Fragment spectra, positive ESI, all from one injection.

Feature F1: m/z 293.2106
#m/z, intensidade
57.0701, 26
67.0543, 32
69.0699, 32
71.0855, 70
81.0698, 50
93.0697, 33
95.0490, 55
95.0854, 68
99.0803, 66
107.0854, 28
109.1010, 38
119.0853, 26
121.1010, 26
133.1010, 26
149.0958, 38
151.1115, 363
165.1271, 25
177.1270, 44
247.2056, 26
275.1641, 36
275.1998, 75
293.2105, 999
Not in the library, but it fragments like FA 18:3;O offset by -2.0157 = -H2. That gives C18H28O3 ([M+H]+). The formula is firmer than the structure. It comes off at 373 s.
Fragment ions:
m/z 57.0701 C4H9+
m/z 67.0543 C5H7+
m/z 69.0699 C5H9+
m/z 71.0855 C5H11+
m/z 81.0698 C6H9+
m/z 93.0697 C7H9+
m/z 95.0490 C6H7O+
m/z 95.0854 C7H11+
m/z 99.0803 C6H11O+
m/z 107.0854 C8H11+
m/z 109.1010 C8H13+
m/z 119.0853 C9H11+
m/z 121.1010 C9H13+
m/z 133.1010 C10H13+
m/z 149.0958 C10H13O+
m/z 151.1115 C10H15O+
m/z 165.1271 C11H17O+
m/z 177.1270 C12H17O+
m/z 247.2056 C17H27O+ (loss of CH2O2)
m/z 275.1998 C18H27O2+ (loss of H2O)
m/z 293.2105 precursor

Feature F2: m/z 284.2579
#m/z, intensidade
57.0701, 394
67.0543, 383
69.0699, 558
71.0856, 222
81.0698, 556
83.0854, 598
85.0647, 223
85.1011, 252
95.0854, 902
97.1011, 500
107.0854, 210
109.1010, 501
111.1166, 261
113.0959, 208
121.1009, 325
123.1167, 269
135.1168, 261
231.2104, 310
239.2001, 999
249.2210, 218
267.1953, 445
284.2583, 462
Ion formula probably C17H34NO2+. This ion alone may not settle the call. Estimated probability 0.75. It comes off at 375 s.
Fragment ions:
m/z 57.0701 C4H9+
m/z 67.0543 C5H7+
m/z 69.0699 C5H9+
m/z 71.0856 C5H11+
m/z 81.0698 C6H9+
m/z 83.0854 C6H11+
m/z 85.0647 C5H9O+
m/z 85.1011 C6H13+
m/z 95.0854 C7H11+
m/z 97.1011 C7H13+
m/z 107.0854 C8H11+
m/z 109.1010 C8H13+
m/z 111.1166 C8H15+
m/z 113.0959 C7H13O+
m/z 121.1009 C9H13+
m/z 123.1167 C9H15+
m/z 135.1168 C10H15+
m/z 231.2104 C17H27+ (loss of 2 H2O + NH3)
m/z 239.2001 C15H27O2+ (loss of C2H7N)
m/z 249.2210 C17H29O+ (loss of H2O + NH3)
m/z 284.2583 precursor

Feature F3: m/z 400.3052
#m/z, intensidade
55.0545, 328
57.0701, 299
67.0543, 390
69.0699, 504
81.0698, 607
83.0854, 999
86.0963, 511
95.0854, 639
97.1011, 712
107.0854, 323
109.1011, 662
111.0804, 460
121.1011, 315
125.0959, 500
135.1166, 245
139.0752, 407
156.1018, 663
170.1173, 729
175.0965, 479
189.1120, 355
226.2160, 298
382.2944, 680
Likely formula C22H41NO5 ([M+H]+, ion C22H42NO5+). Estimated probability 0.84. It comes off at 374 s.
Fragment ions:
m/z 55.0545 C4H7+
m/z 57.0701 C4H9+
m/z 67.0543 C5H7+
m/z 69.0699 C5H9+
m/z 81.0698 C6H9+
m/z 83.0854 C6H11+
m/z 86.0963 C5H12N+
m/z 95.0854 C7H11+
m/z 97.1011 C7H13+
m/z 107.0854 C8H11+
m/z 109.1011 C8H13+
m/z 111.0804 C7H11O+
m/z 121.1011 C9H13+
m/z 125.0959 C8H13O+
m/z 135.1166 C10H15+
m/z 139.0752 C8H11O2+
m/z 156.1018 C8H14NO2+
m/z 170.1173 C9H16NO2+
m/z 175.0965 C8H15O4+
m/z 189.1120 C9H17O4+
m/z 226.2160 C14H28NO+
m/z 382.2944 C22H40NO4+ (loss of H2O)

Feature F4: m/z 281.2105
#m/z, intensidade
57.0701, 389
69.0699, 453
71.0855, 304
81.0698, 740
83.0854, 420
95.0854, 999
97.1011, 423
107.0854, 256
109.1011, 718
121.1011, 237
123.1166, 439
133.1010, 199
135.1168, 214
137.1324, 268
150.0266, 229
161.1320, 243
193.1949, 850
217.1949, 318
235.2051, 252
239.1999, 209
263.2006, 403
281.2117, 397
Composition C17H29O3+; not identified further. Estimated probability 1.00. It comes off at 382 s.
Fragment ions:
m/z 57.0701 C4H9+
m/z 69.0699 C5H9+
m/z 71.0855 C5H11+
m/z 81.0698 C6H9+
m/z 83.0854 C6H11+
m/z 95.0854 C7H11+
m/z 97.1011 C7H13+
m/z 107.0854 C8H11+
m/z 109.1011 C8H13+
m/z 121.1011 C9H13+
m/z 123.1166 C9H15+
m/z 133.1010 C10H13+
m/z 135.1168 C10H15+
m/z 137.1324 C10H17+
m/z 161.1320 C12H17+
m/z 193.1949 C14H25+ (loss of C3H4O3)
m/z 217.1949 C16H25+ (loss of CH2O2 + H2O)
m/z 235.2051 C16H27O+ (loss of CH2O2)
m/z 239.1999 C15H27O2+ (loss of C2H2O)
m/z 263.2006 C17H27O2+ (loss of H2O)
m/z 281.2117 precursor

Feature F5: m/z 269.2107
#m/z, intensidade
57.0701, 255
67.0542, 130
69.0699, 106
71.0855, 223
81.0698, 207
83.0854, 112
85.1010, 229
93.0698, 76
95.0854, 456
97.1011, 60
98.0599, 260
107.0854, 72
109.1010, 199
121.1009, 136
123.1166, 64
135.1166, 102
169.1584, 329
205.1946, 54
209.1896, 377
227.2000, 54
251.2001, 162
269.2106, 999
Composition C16H29O3+; not identified further. May be an in-source fragment. Estimated probability 1.00. It comes off at 372 s.
Fragment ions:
m/z 57.0701 C4H9+
m/z 67.0542 C5H7+
m/z 69.0699 C5H9+
m/z 71.0855 C5H11+
m/z 81.0698 C6H9+
m/z 83.0854 C6H11+
m/z 85.1010 C6H13+
m/z 93.0698 C7H9+
m/z 95.0854 C7H11+
m/z 97.1011 C7H13+
m/z 107.0854 C8H11+
m/z 109.1010 C8H13+
m/z 121.1009 C9H13+
m/z 123.1166 C9H15+
m/z 135.1166 C10H15+
m/z 169.1584 C11H21O+
m/z 205.1946 C15H25+ (loss of CH2O2 + H2O)
m/z 209.1896 C14H25O+ (loss of C2H4O2)
m/z 227.2000 C14H27O2+ (loss of C2H2O)
m/z 251.2001 C16H27O2+ (loss of H2O)
m/z 269.2106 precursor

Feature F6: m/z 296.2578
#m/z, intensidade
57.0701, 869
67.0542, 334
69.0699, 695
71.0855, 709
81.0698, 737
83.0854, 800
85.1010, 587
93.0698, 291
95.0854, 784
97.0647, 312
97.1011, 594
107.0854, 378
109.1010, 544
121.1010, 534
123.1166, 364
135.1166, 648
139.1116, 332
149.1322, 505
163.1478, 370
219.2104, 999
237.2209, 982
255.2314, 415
Ion formula probably C18H34NO2+. Estimated probability 0.74. It comes off at 380 s.
Fragment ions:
m/z 57.0701 C4H9+
m/z 67.0542 C5H7+
m/z 69.0699 C5H9+
m/z 71.0855 C5H11+
m/z 81.0698 C6H9+
m/z 83.0854 C6H11+
m/z 85.1010 C6H13+
m/z 93.0698 C7H9+
m/z 95.0854 C7H11+
m/z 97.0647 C6H9O+
m/z 97.1011 C7H13+
m/z 107.0854 C8H11+
m/z 109.1010 C8H13+
m/z 121.1010 C9H13+
m/z 123.1166 C9H15+
m/z 135.1166 C10H15+
m/z 139.1116 C9H15O+
m/z 149.1322 C11H17+
m/z 163.1478 C12H19+
m/z 219.2104 C16H27+ (loss of C2H7NO2)
m/z 237.2209 C16H29O+ (loss of C2H5NO)
m/z 255.2314 C16H31O2+ (loss of C2H3N)

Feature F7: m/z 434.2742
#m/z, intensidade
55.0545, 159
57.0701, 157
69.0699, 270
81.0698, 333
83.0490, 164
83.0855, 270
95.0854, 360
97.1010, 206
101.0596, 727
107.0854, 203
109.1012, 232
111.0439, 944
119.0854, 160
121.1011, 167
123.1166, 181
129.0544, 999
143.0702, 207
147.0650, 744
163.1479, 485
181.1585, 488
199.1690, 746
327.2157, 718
Likely formula C21H36O8 ([M+NH4]+, ion C21H40NO8+). Estimated probability 0.97. It comes off at 361 s.
Fragment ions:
m/z 55.0545 C4H7+
m/z 57.0701 C4H9+
m/z 69.0699 C5H9+
m/z 81.0698 C6H9+
m/z 83.0490 C5H7O+
m/z 83.0855 C6H11+
m/z 95.0854 C7H11+
m/z 97.1010 C7H13+
m/z 101.0596 C5H9O2+
m/z 107.0854 C8H11+
m/z 109.1012 C8H13+
m/z 111.0439 C6H7O2+
m/z 119.0854 C9H11+
m/z 121.1011 C9H13+
m/z 123.1166 C9H15+
m/z 129.0544 C6H9O3+
m/z 143.0702 C7H11O3+
m/z 147.0650 C6H11O4+
m/z 163.1479 C12H19+
m/z 181.1585 C12H21O+
m/z 199.1690 C12H23O2+
m/z 327.2157 C18H31O5+

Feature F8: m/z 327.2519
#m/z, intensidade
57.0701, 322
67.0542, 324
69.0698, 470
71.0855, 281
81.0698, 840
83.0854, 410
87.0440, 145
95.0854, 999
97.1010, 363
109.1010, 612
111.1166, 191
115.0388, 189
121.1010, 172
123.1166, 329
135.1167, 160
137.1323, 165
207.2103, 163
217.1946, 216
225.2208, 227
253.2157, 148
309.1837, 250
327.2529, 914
Composition C19H35O4+; not identified further. Estimated probability 1.00. It comes off at 382 s.
Fragment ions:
m/z 57.0701 C4H9+
m/z 67.0542 C5H7+
m/z 69.0698 C5H9+
m/z 71.0855 C5H11+
m/z 81.0698 C6H9+
m/z 83.0854 C6H11+
m/z 87.0440 C4H7O2+
m/z 95.0854 C7H11+
m/z 97.1010 C7H13+
m/z 109.1010 C8H13+
m/z 111.1166 C8H15+
m/z 115.0388 C5H7O3+
m/z 121.1010 C9H13+
m/z 123.1166 C9H15+
m/z 135.1167 C10H15+
m/z 137.1323 C10H17+
m/z 207.2103 C15H27+
m/z 217.1946 C16H25+
m/z 225.2208 C15H29O+
m/z 253.2157 C16H29O2+ (loss of C3H6O2)
m/z 327.2529 precursor

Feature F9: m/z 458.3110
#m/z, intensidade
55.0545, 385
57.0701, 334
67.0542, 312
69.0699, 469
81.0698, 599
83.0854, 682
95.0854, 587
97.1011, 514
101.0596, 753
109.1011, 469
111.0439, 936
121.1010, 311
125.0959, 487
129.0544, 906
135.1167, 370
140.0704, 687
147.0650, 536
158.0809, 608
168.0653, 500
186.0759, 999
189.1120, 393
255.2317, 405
Ion formula probably C24H44NO7+. Estimated probability 0.80. It comes off at 381 s.
Fragment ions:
m/z 55.0545 C4H7+
m/z 57.0701 C4H9+
m/z 67.0542 C5H7+
m/z 69.0699 C5H9+
m/z 81.0698 C6H9+
m/z 83.0854 C6H11+
m/z 95.0854 C7H11+
m/z 97.1011 C7H13+
m/z 101.0596 C5H9O2+
m/z 109.1011 C8H13+
m/z 111.0439 C6H7O2+
m/z 121.1010 C9H13+
m/z 125.0959 C8H13O+
m/z 129.0544 C6H9O3+
m/z 135.1167 C10H15+
m/z 140.0704 C7H10NO2+
m/z 147.0650 C6H11O4+
m/z 158.0809 C7H12NO3+
m/z 168.0653 C8H10NO3+
m/z 186.0759 C8H12NO4+
m/z 189.1120 C9H17O4+
m/z 255.2317 C16H31O2+

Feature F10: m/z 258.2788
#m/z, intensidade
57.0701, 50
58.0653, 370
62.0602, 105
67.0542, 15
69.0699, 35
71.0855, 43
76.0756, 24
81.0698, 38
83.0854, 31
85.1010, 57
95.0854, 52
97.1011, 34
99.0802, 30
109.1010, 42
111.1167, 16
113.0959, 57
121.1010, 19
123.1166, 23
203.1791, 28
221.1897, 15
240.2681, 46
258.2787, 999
Likely formula C16H35NO ([M+H]+, ion C16H36NO+). Estimated probability 0.79. It comes off at 376 s.
Fragment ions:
m/z 57.0701 C4H9+
m/z 58.0653 C3H8N+
m/z 62.0602 C2H8NO+
m/z 67.0542 C5H7+
m/z 69.0699 C5H9+
m/z 71.0855 C5H11+
m/z 76.0756 C3H10NO+
m/z 81.0698 C6H9+
m/z 83.0854 C6H11+
m/z 85.1010 C6H13+
m/z 95.0854 C7H11+
m/z 97.1011 C7H13+
m/z 99.0802 C6H11O+
m/z 109.1010 C8H13+
m/z 111.1167 C8H15+
m/z 113.0959 C7H13O+
m/z 123.1166 C9H15+
m/z 240.2681 C16H34N+ (loss of H2O)
m/z 258.2787 precursor

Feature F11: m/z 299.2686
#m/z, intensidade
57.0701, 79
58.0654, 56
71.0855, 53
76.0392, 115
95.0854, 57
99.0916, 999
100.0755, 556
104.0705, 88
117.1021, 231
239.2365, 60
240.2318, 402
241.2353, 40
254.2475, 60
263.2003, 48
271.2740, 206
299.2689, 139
Likely formula C17H34N2O2 ([M+H]+, ion C17H35N2O2+). Estimated probability 0.91. It comes off at 360 s.
Fragment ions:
m/z 57.0701 C4H9+
m/z 58.0654 C3H8N+
m/z 71.0855 C5H11+
m/z 76.0392 C2H6NO2+
m/z 95.0854 C7H11+
m/z 99.0916 C5H11N2+
m/z 100.0755 C5H10NO+
m/z 104.0705 C4H10NO2+
m/z 117.1021 C5H13N2O+
m/z 239.2365 C16H31O+ (loss of CH4N2O)
m/z 240.2318 C15H30NO+ (loss of C2H5NO)
m/z 254.2475 C16H32NO+ (loss of CH3NO)
m/z 271.2740 C16H35N2O+ (loss of CO)
m/z 299.2689 precursor
Chance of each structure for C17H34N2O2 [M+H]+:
CCCCCCCCCCCC(=O)NCCCN(C)C=O (in silico): 0.08
CCCCCCCCCCCC(=O)NCCCCNC=O (in silico): 0.03
other: 0.89

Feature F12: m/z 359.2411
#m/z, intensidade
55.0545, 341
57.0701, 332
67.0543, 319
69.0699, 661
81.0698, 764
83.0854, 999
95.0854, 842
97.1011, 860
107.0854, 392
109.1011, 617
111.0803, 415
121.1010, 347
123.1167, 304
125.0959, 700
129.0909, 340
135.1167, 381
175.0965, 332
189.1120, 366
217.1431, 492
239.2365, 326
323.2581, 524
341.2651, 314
Level 3: related to FA 14:1, with +C5H8O4 (+132.0423 Da). That gives C19H34O6 ([M+H]+). The link is tentative. It comes off at 381 s.
Fragment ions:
m/z 55.0545 C4H7+
m/z 57.0701 C4H9+
m/z 67.0543 C5H7+
m/z 69.0699 C5H9+
m/z 81.0698 C6H9+
m/z 83.0854 C6H11+
m/z 95.0854 C7H11+
m/z 97.1011 C7H13+
m/z 107.0854 C8H11+
m/z 109.1011 C8H13+
m/z 111.0803 C7H11O+
m/z 121.1010 C9H13+
m/z 123.1167 C9H15+
m/z 125.0959 C8H13O+
m/z 135.1167 C10H15+
m/z 189.1120 C9H17O4+
m/z 217.1431 C11H21O4+

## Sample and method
Source given for the study: built environment
Acquired on: Q Exactive
Sample metadata: extract: 50% ethanol; material: metal surface swab; surface location: stair_handrail; setting: research building; method: C18 positive ESI Q Exactive Plus
Title: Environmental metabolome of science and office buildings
Tags: built environment
